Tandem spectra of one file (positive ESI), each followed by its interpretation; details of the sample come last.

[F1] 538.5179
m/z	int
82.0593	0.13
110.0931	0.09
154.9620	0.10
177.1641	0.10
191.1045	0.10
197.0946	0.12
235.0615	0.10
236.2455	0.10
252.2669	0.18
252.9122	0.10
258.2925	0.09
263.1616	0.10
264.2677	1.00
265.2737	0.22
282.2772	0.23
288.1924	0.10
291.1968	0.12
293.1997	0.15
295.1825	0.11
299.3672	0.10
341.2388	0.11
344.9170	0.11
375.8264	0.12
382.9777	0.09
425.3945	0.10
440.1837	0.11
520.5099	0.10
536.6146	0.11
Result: ceramide; Cer 18:1;O2/16:0; C34H67NO3; [M+H]+. Double-bond positions are not determined. Retention 6.3 min.
Fragment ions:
- 177.1641 C13H21+
- 252.2669 C17H34N+
- 264.2677 C18H34N+
- 282.2772 C18H36NO+
- 520.5099 C34H66NO2+

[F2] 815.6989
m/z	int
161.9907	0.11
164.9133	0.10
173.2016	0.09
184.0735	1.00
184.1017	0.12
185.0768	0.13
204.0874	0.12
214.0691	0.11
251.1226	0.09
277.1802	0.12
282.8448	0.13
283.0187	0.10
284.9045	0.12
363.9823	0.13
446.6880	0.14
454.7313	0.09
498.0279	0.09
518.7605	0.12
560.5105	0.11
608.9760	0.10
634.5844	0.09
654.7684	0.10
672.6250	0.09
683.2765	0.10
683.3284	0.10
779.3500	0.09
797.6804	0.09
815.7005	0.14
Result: Fragments are those of a sphingomyelin. Mass fits SM 42:1;O2, C47H95N2O6P, as [M+H]+. Retention 6.5 min.
Fragment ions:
- 173.2016 C10H25N2+
- 277.1802 C17H25O3+
- 815.7005 C47H96N2O6P+ precursor

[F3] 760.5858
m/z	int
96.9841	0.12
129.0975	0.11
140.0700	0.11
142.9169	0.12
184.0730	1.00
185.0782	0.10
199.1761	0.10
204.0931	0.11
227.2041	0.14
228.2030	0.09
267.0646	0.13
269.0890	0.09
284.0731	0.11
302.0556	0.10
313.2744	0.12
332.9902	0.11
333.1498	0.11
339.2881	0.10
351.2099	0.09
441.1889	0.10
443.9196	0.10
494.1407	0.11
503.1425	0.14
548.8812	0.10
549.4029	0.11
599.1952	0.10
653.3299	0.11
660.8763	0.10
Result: Fragments are those of a phosphatidylcholine. Mass fits PC 34:1, C42H82NO8P, as [M+H]+. Retention 6.7 min.
Fragment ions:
- 140.0700 C7H10NO2+
- 313.2744 C19H37O3+
- 339.2881 C21H39O3+

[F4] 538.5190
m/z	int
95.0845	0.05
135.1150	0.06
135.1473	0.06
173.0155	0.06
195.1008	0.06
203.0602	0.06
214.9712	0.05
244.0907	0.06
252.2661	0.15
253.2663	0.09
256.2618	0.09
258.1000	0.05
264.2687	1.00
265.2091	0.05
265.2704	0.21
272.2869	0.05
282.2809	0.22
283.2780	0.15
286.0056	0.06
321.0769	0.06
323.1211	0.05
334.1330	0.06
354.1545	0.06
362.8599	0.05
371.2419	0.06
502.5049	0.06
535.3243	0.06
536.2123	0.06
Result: [M+H]+ of Cer 18:1;O2/16:0, C34H67NO3 (rule-based lipid annotation). Double-bond positions are not determined. Retention 6.8 min.
Fragment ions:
- 95.0845 C7H11+
- 256.2618 C16H34NO+
- 264.2687 C18H34N+

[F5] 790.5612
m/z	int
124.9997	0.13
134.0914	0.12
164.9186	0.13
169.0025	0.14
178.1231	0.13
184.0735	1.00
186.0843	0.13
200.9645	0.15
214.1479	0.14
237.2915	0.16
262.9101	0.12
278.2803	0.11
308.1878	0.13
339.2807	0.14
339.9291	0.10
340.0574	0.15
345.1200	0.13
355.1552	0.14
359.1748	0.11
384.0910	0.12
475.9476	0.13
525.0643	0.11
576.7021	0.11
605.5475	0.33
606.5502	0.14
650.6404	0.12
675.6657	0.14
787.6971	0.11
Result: Fragments are those of a phosphatidylserine. Mass fits PS 36:1, C42H80NO10P, as [M+H]+. Retention 6.9 min.
Fragment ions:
- 178.1231 C11H16NO+
- 355.1552 C21H23O5+
- 359.1748 C21H28O3P+
- 605.5475 C39H73O4+

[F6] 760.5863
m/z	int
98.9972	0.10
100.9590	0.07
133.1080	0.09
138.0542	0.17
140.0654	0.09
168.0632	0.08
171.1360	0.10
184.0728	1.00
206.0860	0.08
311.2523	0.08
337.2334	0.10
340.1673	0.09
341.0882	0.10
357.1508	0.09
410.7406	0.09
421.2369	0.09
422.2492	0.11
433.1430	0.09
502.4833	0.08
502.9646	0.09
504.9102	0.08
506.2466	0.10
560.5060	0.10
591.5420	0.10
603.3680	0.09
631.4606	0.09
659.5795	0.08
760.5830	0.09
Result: phosphatidylcholine; PC 34:1; C42H82NO8P; [M+H]+. Retention 7.2 min.
Fragment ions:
- 138.0542 C7H8NO2+
- 421.2369 C20H38O7P+
- 502.4833 C30H64NO4+
- 560.5060 C36H66NO3+
- 760.5830 C42H83NO8P+ precursor

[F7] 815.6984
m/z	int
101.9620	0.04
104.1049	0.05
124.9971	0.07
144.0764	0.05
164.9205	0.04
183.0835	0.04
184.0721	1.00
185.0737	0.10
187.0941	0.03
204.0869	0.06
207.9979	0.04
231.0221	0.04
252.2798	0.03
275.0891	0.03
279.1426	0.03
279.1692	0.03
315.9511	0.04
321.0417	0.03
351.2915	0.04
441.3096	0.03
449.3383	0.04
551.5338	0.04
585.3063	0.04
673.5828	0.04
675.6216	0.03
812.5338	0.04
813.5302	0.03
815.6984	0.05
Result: Lipid: SM 42:1;O2 (C47H95N2O6P, [M+H]+). Retention 7.3 min.
Fragment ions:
- 124.9971 C4HN2O3+
- 815.6984 C47H96N2O6P+ precursor

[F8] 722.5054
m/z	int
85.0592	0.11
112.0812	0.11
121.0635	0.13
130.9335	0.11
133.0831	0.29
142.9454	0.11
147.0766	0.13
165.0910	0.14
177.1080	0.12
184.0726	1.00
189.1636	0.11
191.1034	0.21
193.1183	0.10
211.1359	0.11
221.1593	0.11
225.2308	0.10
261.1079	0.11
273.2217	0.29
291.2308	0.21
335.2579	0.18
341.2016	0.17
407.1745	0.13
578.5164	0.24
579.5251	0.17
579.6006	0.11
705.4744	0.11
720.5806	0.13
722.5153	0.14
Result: No confident match or formula. Retention 7.4 min.

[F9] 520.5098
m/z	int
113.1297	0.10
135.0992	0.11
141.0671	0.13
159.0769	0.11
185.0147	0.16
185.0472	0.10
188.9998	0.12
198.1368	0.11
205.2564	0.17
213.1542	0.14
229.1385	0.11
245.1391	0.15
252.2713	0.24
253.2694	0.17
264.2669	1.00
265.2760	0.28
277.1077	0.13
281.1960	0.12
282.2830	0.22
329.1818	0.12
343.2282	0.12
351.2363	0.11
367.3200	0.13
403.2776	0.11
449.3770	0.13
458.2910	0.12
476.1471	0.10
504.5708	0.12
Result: [M+H-H2O]+ of Cer 18:1;O2/16:0, C34H67NO3 (rule-based lipid annotation). Double-bond positions are not determined. Retention 7.5 min.
Fragment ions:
- 264.2669 C18H34N+

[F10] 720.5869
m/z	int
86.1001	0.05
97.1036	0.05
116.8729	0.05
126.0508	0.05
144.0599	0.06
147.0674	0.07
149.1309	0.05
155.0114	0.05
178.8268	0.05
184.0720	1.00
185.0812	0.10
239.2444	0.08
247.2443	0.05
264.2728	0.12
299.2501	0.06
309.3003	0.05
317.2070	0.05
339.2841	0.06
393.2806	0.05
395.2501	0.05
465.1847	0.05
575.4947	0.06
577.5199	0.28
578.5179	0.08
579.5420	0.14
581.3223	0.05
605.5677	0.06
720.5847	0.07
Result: Lipid: PC O-32:0 (C40H82NO7P, [M+H]+). Retention 7.6 min.
Fragment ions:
- 185.0812 C9H13O4+
- 577.5199 C37H69O4+
- 720.5847 C40H83NO7P+ precursor

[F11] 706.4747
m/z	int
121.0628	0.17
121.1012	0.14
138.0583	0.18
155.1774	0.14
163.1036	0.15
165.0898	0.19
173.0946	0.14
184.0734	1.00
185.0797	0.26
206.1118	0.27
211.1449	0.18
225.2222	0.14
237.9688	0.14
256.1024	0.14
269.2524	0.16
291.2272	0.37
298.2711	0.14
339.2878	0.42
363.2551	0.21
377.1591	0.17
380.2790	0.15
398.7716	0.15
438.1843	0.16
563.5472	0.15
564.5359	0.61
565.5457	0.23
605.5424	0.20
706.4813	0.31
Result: Unknown. Retention 8.0 min.

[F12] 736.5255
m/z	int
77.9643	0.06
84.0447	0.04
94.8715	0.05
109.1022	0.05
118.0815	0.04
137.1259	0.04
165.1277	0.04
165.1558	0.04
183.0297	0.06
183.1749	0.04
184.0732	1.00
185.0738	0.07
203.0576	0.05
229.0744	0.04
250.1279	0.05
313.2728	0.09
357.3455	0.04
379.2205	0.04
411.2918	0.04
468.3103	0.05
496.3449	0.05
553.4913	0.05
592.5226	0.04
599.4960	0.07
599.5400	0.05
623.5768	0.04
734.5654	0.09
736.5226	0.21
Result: ether phosphatidylcholine; PC O-34:6; C42H74NO7P; [M+H]+. Retention 8.8 min.
Fragment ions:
- 84.0447 C4H6NO+
- 183.1749 C12H23O+
- 313.2728 C19H37O3+
- 468.3103 C22H47NO7P+
- 599.5400 C40H71O3+
- 736.5226 C42H75NO7P+ precursor

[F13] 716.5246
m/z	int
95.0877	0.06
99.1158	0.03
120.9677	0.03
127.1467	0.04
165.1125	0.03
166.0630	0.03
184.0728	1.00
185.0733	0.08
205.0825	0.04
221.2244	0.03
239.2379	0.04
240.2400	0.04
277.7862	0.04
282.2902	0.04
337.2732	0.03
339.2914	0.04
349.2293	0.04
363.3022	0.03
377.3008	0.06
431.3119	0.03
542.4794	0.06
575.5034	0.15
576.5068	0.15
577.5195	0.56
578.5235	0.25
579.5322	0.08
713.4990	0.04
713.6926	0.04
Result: The ion is C39H75NO8P+. Confidence 0.97. Retention 9.1 min.
Fragment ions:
- 239.2379 C16H31O+
- 542.4794 C32H64NO5+
- 575.5034 C37H67O4+
- 576.5068 C37H68O4+•
- 577.5195 C37H69O4+
- 579.5322 C37H71O4+

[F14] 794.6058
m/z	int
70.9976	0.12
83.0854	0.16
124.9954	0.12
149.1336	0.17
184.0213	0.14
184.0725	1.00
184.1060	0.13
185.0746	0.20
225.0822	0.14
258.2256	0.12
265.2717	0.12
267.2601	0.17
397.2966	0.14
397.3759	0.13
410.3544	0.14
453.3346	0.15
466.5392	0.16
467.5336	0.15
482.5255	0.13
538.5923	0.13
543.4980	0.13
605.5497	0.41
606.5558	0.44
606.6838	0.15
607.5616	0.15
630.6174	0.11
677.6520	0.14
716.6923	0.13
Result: ether phosphatidylcholine; PC O-38:5; C46H84NO7P; [M+H]+. Sum composition; the individual chains are not resolved. Retention 9.4 min.
Fragment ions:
- 83.0854 C6H11+
- 453.3346 C23H50O6P+
- 538.5923 C36H76NO+
- 605.5497 C39H73O4+
- 606.5558 C35H77NO4P+
- 630.6174 C42H80NO2+

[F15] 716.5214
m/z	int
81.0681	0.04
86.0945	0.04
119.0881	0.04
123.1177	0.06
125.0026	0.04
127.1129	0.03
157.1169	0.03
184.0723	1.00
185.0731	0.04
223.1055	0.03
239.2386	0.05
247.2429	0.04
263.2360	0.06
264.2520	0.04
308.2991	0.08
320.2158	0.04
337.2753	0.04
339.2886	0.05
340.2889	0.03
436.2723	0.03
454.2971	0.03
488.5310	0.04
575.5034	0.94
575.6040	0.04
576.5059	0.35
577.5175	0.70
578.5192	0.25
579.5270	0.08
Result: The ion is C39H75NO8P+. Confidence 0.99. Retention 9.5 min.
Fragment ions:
- 123.1177 C9H15+
- 263.2360 C18H31O+
- 339.2886 C21H39O3+
- 575.5034 C37H67O4+
- 577.5175 C37H69O4+

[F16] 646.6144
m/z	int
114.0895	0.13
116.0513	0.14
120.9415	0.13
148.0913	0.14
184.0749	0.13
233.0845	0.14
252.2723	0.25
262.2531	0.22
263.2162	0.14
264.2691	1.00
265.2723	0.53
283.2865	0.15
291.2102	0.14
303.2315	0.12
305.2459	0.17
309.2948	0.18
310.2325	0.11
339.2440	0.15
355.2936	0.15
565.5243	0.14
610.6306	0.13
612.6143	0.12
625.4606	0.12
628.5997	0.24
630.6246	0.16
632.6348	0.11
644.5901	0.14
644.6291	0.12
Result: ceramide; Cer 18:1;O2/24:2; C42H79NO3; [M+H]+. Retention 9.7 min.
Fragment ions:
- 262.2531 C18H32N+
- 264.2691 C18H34N+
- 303.2315 C20H31O2+
- 305.2459 C20H33O2+
- 628.5997 C42H78NO2+

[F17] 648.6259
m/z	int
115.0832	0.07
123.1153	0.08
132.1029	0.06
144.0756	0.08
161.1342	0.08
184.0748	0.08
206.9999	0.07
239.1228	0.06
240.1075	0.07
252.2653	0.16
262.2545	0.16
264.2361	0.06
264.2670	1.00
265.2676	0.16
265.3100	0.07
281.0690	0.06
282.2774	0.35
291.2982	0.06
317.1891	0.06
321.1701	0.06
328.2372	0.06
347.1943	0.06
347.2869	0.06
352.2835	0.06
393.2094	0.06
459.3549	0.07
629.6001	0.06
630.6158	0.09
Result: Head-group and chain ions give ceramide: Cer 18:1;O2/24:1, C42H81NO3, [M+H]+. Double-bond positions are not determined. Retention 9.8 min.
Fragment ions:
- 264.2670 C18H34N+
- 282.2774 C18H36NO+
- 352.2835 C21H38NO3+
- 630.6158 C42H80NO2+

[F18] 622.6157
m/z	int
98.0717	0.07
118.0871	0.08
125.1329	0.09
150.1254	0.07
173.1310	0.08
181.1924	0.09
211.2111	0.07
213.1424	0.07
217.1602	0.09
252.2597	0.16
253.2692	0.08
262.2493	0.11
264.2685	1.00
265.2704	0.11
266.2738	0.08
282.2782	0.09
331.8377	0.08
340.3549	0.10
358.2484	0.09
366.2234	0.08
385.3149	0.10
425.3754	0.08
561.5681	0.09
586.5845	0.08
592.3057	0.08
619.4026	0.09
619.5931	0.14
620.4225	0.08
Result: Lipid: Cer 18:1;O2/22:0 (C40H79NO3, [M+H]+). Retention 9.9 min.
Fragment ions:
- 118.0871 C5H12NO2+
- 125.1329 C9H17+
- 264.2685 C18H34N+
- 282.2782 C18H36NO+
- 340.3549 C22H46NO+

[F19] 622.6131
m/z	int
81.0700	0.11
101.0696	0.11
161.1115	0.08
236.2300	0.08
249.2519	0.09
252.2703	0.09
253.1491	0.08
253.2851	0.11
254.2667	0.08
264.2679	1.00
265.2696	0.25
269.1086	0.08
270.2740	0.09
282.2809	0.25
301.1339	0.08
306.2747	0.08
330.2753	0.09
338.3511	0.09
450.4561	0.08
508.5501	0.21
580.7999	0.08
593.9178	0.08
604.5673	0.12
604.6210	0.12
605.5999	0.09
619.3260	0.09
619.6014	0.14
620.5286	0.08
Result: [M+H]+ of Cer 18:1;O2/22:0, C40H79NO3 (rule-based lipid annotation). Retention 10.4 min.
Fragment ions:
- 81.0700 C6H9+
- 264.2679 C18H34N+

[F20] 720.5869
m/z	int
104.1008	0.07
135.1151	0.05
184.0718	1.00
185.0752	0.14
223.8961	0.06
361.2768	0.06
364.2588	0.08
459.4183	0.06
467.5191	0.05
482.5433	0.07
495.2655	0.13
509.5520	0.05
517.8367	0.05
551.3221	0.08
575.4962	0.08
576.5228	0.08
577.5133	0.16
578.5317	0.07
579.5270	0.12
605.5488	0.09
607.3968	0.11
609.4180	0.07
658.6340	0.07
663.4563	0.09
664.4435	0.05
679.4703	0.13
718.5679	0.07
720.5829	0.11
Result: Lipid: PC O-32:0 (C40H82NO7P, [M+H]+). Retention 10.8 min.
Fragment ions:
- 364.2588 C18H39NO4P+
- 467.5191 C32H67O+
- 605.5488 C39H73O4+
- 720.5829 C40H83NO7P+ precursor

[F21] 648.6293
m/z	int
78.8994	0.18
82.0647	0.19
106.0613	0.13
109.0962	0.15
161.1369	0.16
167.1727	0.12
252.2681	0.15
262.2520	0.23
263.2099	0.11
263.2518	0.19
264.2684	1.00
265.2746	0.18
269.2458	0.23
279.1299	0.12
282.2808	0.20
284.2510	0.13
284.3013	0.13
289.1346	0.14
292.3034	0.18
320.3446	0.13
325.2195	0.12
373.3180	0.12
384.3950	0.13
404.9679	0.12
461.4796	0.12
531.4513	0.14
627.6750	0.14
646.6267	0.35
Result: Level 3: Cer 18:1;O2/24:1 | C42H81NO3 | [M+H]+. Retention 11.2 min.
Fragment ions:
- 82.0647 C5H8N+
- 252.2681 C17H34N+
- 262.2520 C18H32N+
- 264.2684 C18H34N+
- 269.2458 C17H33O2+
- 284.2510 C21H32+•

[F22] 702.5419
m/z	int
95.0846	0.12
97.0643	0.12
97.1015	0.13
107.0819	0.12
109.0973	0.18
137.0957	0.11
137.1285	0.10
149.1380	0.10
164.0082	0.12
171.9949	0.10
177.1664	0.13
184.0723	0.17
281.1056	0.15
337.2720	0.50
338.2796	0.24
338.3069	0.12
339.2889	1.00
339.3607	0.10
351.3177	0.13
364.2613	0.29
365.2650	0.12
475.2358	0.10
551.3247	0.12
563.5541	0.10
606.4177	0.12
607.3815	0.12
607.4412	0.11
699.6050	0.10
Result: The ion is C39H77NO7P+. Confidence 0.98. Retention 11.2 min.
Fragment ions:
- 95.0846 C7H11+
- 97.0643 C6H9O+
- 97.1015 C7H13+
- 137.0957 C9H13O+
- 337.2720 C21H37O3+
- 338.2796 C17H41NO3P+
- 338.3069 C21H40NO2+
- 339.2889 C21H39O3+
- 339.3607 C23H47O+

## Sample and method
Instrument: maXis
Run type: blank
Study: WinCF pH Experiments
Keywords: cystic fibrosis
